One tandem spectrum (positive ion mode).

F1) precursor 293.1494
95.0493 2 C6H7O+ (loss of C9H14N2O3)
105.0696 2 C8H9+ (loss of C7H12N2O4)
110.0601 2 C6H8NO+ (loss of C9H13NO3)
123.0805 3 C8H11O+ (loss of C7H10N2O3)
124.0755 2 C7H10NO+ (loss of C8H11NO3)
131.0855 2 C10H11+ (loss of C5H10N2O4)
133.1011 2 C10H13+ (loss of C5H8N2O4)
138.0911 2 C8H12NO+ (loss of C7H9NO3)
145.1014 2 C11H13+ (loss of C4H8N2O4)
157.1012 3 C12H13+ (loss of C3H8N2O4)
159.0809 3 C11H11O+ (loss of C4H10N2O3)
159.1169 3 C12H15+ (loss of C3H6N2O4)
161.0964 2 C11H13O+ (loss of C4H8N2O3)
162.0915 2 C10H12NO+ (loss of C5H9NO3)
177.0908 2 C11H13O2+ (loss of C4H8N2O2)
187.0755 2 C12H11O2+ (loss of C3H10N2O2)
187.1117 2 C13H15O+ (loss of C2H6N2O3)
189.0912 2 C12H13O2+ (loss of C3H8N2O2)
195.1136 3 C10H15N2O2+ (loss of C5H6O2)
201.0913 2 C13H13O2+ (loss of C2H8N2O2)
201.1275 2 C14H17O+ (loss of CH4N2O3)
204.1020 2 C12H14NO2+ (loss of C3H7NO2)
204.1389 2 C13H18NO+ (loss of C2H3NO3)
215.1080 2
229.1232 2
230.1182 3 C14H16NO2+ (loss of CH5NO2)
233.1285 2 C13H17N2O2+ (loss of C2H4O2)
247.1091 2
247.1483 3
248.1274 4 C14H18NO3+ (loss of CH3NO)
261.1252 3
265.1552 5 C14H21N2O3+ (loss of CO)
275.1017 5
275.1382 11 C15H19N2O3+ (loss of H2O)
276.1241 5
293.1504 100 C15H21N2O4+ precursor
Result: Ion formula C15H21N2O4+; adduct and structure open. Elutes at 3.2 min.

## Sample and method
Source given for the study: environmental samples
MS platform: Q Exactive
Sample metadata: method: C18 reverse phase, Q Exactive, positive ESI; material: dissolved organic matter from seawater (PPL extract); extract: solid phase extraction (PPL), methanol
Dataset: Lab ETNP 2017 and 2018
